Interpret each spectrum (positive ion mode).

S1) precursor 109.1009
* 55.0543=37 C4H7+ (C4H6 lost)
* 67.0542=819 C5H7+ (C3H6 lost)
* 69.0699=27
* 72.9370=50
* 79.0541=75 C6H7+ (C2H6 lost)
* 81.0334=17
* 81.0698=320 C6H9+ (C2H4 lost)
* 90.9476=34
* 91.0541=33
* 94.0412=85
* 95.0489=21
* 107.0489=25
* 107.0855=25
* 109.1010=1000 C8H13+ precursor
Assignment: Ion formula C8H13+; adduct and structure open. RT 89 s.

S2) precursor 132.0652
* 56.0496=42 C3H6N+ (C2H4O3 lost)
* 57.0336=261 C3H5O+ (C2H5NO2 lost)
* 58.0288=63 C2H4NO+ (C3H6O2 lost)
* 58.0652=26 C3H8N+ (C2H2O3 lost)
* 68.0494=20 C4H6N+ (CH2O2 + H2O lost)
* 72.0443=121 C3H6NO+ (C2H4O2 lost)
* 84.0443=64 C4H6NO+ (CH4O2 lost)
* 86.0600=61 C4H8NO+ (CH2O2 lost)
* 87.0439=21 C4H7O2+ (CH3NO lost)
* 89.0707=24
* 104.0704=24 C4H10NO2+ (CO lost)
* 114.0547=86 C5H8NO2+ (H2O lost)
* 115.0500=31
* 132.0653=1000 C5H10NO3+ precursor
Assignment: Likely formula C5H9NO3 ([M+H]+, ion C5H10NO3+). RT 90 s.
Possible structures for C5H9NO3 [M+H]+ (probability): [2-(hydroxymethyl)-4,5-dihydro-1,3-oxazol-4-yl]methanol, OCC1=NC(CO)CO1 (0.06) | [4-(hydroxymethyl)-5H-1,3-oxazol-4-yl]methanol, OCC1(CO)COC=N1 (0.06) | not listed (0.88)

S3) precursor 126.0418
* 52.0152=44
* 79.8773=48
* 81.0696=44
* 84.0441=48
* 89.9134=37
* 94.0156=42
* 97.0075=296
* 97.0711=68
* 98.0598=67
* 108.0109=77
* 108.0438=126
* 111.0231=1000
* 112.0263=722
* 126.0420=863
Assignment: Not annotated. RT 92 s.

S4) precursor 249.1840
* 118.0775=56
* 133.1010=33
* 150.0672=162 C9H10O2+•
* 160.1245=52
* 161.0958=1000 C11H13O+ (C5H12O lost)
* 165.1268=31
* 175.1116=30
* 176.1193=101 C12H16O+•
* 189.1632=45 C14H21+ (C2H4O2 lost)
* 193.1217=33
* 213.1630=29
* 231.1738=282 C16H23O+ (H2O lost)
* 234.9510=60
* 249.1842=336 C16H25O2+ precursor
Assignment: Ion formula probably C16H25O2+. RT 93 s.

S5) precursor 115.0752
* 55.0179=181 C3H3O+ (C3H8O lost)
* 55.0543=164 C4H7+ (C2H4O2 lost)
* 57.0335=50 C3H5O+ (C3H6O lost)
* 69.0698=1000 C5H9+ (CH2O2 lost)
* 70.0732=73
* 72.0443=59
* 73.0646=193 C4H9O+ (C2H2O lost)
* 75.0439=38
* 80.0574=133
* 83.0128=30
* 83.0489=104 C5H7O+ (CH4O lost)
* 87.0439=231 C4H7O2+ (C2H4 lost)
* 97.0646=339 C6H9O+ (H2O lost)
* 97.0839=89
Assignment: Likely formula C6H10O2 ([M+H]+, ion C6H11O2+). RT 93 s.
Possible structures for C6H10O2 [M+H]+ (probability): Caprolactone, O=C1CCCCCO1 (0.26) | 3-hexenoic acid, CCC=CCC(=O)O (0.09) | 5-Hexanolide, CC1CCCC(=O)O1 (0.04) | 4-Methyl-2-pentenoic acid, CC(C)C=CC(=O)O (0.04) | not listed (0.57)

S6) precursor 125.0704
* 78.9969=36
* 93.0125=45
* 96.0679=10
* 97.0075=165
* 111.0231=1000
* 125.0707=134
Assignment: Not annotated. RT 95 s.

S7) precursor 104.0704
* 56.0496=1000 C3H6N+ (CH4O2 lost)
* 57.0336=53 C3H5O+ (CH5NO lost)
* 58.0652=121 C3H8N+ (CH2O2 lost)
* 68.0494=16
* 71.9517=25
* 72.0443=16
* 74.0599=80 C3H8NO+ (CH2O lost)
* 76.0757=29
* 86.0599=95 C4H8NO+ (H2O lost)
* 87.0437=11
* 87.0678=22
* 104.0705=227 C4H10NO2+ precursor
Assignment: Ion formula C4H10NO2+; adduct and structure open. RT 96 s.

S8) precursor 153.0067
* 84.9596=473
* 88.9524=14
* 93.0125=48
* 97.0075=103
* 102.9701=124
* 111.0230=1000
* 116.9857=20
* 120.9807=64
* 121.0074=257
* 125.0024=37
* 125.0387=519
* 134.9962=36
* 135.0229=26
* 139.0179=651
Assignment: No confident match or formula. RT 97 s.

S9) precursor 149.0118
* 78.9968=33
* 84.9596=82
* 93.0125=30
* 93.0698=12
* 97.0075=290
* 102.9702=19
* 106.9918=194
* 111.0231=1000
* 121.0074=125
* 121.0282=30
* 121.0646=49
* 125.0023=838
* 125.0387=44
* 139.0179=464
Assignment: Not annotated. RT 97 s.

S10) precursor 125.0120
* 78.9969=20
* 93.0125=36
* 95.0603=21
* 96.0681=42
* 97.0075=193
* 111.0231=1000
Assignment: Not annotated. RT 101 s.

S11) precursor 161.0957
* 84.9596=16
* 92.9495=18
* 96.9375=17
* 98.9594=17
* 105.0698=22 C8H9+ (C3H4O lost)
* 114.9482=13
* 119.0853=49 C9H11+ (C2H2O lost)
* 132.9585=56
* 133.0646=405 C9H9O+ (C2H4 lost)
* 133.1007=22 C10H13+ (CO lost)
* 143.0852=13
* 146.9610=16
* 146.9742=63
* 161.0958=1000 C11H13O+ precursor
Assignment: Ion formula C11H13O+; adduct and structure open. RT 101 s.

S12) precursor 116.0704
* 56.0495=63 C3H6N+ (C2H4O2 lost)
* 60.0445=14
* 70.0650=1000 C4H8N+ (CH2O2 lost)
* 71.0489=36
* 74.0599=14
* 74.0963=59
* 84.0443=139 C4H6NO+ (CH4O lost)
* 88.0756=185 C4H10NO+ (CO lost)
* 99.0440=23
* 116.0704=505 C5H10NO2+ precursor
Assignment: Ion formula C5H10NO2+; adduct and structure open. RT 102 s.

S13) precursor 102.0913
* 56.0496=31 C3H6N+ (C2H6O lost)
* 56.0576=6
* 57.0700=22 C4H9+ (CH3NO lost)
* 58.0652=90 C3H8N+ (C2H4O lost)
* 60.0444=14 C2H6NO+ (C3H6 lost)
* 72.0807=16 C4H10N+ (CH2O lost)
* 74.0599=154 C3H8NO+ (C2H4 lost)
* 74.0963=134 C4H12N+ (CO lost)
* 84.0807=7 C5H10N+ (H2O lost)
* 85.0283=17
* 102.0912=1000 C5H12NO+ precursor
Assignment: Ion formula C5H12NO+; adduct and structure open. RT 103 s.

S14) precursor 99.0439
* 53.0387=51 C4H5+ (CH2O2 lost)
* 55.0544=25
* 57.0336=116 C3H5O+ (C2H2O lost)
* 58.0652=93
* 58.9356=16
* 62.9291=122
* 71.0490=877 C4H7O+ (CO lost)
* 79.0541=39
* 80.9395=40
* 81.0334=78 C5H5O+ (H2O lost)
* 81.0698=200
* 99.0439=1000 C5H7O2+ precursor
Assignment: Ion formula C5H7O2+; adduct and structure open. RT 103 s.
Possible structures (probability): Levulinic acid, CC(=O)CCC(=O)O as [M+H-H2O]+ (0.30) | 2-methylbut-2-enedial, CC(C=O)=CC=O as [M+H]+ (0.05) | alpha-Angelica lactone, CC1=CCC(=O)O1 as [M+H]+ (0.03) | not listed (0.62)

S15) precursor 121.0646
* 53.0387=47 C4H5+ (C4H4O lost)
* 79.0541=28 C6H7+ (C2H2O lost)
* 84.9596=117
* 91.0541=161 C7H7+ (CH2O lost)
* 93.0697=351 C7H9+ (CO lost)
* 95.0490=246 C6H7O+ (C2H2 lost)
* 97.0075=36
* 102.9701=32
* 103.0541=139 C8H7+ (H2O lost)
* 104.9479=18
* 105.0447=49
* 105.0697=21
* 111.0230=83
* 121.0646=1000 C8H9O+ precursor
Assignment: Ion formula C8H9O+; adduct and structure open. RT 107 s.

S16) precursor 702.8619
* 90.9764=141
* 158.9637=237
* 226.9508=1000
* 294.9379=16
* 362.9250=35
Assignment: Unknown. RT 108 s.

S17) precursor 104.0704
* 56.0496=1000 C3H6N+ (CH4O2 lost)
* 57.0336=47 C3H5O+ (CH5NO lost)
* 58.0652=243 C3H8N+ (CH2O2 lost)
* 60.0808=349 C3H10N+ (CO2 lost)
* 68.0495=24
* 72.0444=30
* 74.0599=69 C3H8NO+ (CH2O lost)
* 76.0755=21
* 86.0599=95 C4H8NO+ (H2O lost)
* 87.0441=37
* 87.0678=18
* 94.8651=17
* 104.0705=286 C4H10NO2+ precursor
Assignment: Ion formula C4H10NO2+; adduct and structure open. RT 111 s.

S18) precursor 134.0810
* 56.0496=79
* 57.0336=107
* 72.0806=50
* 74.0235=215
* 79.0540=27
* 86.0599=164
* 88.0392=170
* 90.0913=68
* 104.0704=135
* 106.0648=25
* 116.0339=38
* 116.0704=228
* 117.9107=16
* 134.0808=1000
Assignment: Unassigned. RT 112 s.

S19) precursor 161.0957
* 91.0542=11
* 105.0698=32 C8H9+ (C3H4O lost)
* 114.9479=11
* 118.9543=16
* 118.9632=9
* 119.0853=35 C9H11+ (C2H2O lost)
* 128.9503=9
* 132.9585=49
* 133.0646=372 C9H9O+ (C2H4 lost)
* 133.1009=26 C10H13+ (CO lost)
* 143.0852=17 C11H11+ (H2O lost)
* 146.9610=19
* 146.9742=60
* 161.0959=1000 C11H13O+ precursor
Assignment: Ion formula C11H13O+; adduct and structure open. RT 113 s.

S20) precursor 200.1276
* 62.9818=311
* 71.9898=130
* 74.0963=400
* 75.0997=204
* 89.0595=321 C4H9O2+ (C6H9NO lost)
* 121.0648=569 C8H9O+ (C2H9NO2 lost)
* 165.0914=107 C10H13O2+ (H2O + NH3 lost)
* 172.0968=232 C8H14NO3+ (C2H4 lost)
* 181.9027=345
* 183.1015=152 C10H15O3+ (NH3 lost)
* 185.9689=434
* 186.0238=186
* 200.1278=1000 C10H18NO3+ precursor
Assignment: Ion formula C10H18NO3+; adduct and structure open. RT 114 s.

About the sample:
MS platform: Q Exactive HF
Preparation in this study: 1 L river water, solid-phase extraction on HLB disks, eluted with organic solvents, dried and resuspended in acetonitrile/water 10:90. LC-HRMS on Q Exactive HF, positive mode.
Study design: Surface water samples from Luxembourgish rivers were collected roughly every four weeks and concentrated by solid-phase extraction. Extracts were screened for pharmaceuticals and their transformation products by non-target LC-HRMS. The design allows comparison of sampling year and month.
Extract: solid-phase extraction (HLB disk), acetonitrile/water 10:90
Material: river surface water
Setting: river, Luxembourg monitoring
Method: LC-HRMS Q Exactive HF, positive mode
Data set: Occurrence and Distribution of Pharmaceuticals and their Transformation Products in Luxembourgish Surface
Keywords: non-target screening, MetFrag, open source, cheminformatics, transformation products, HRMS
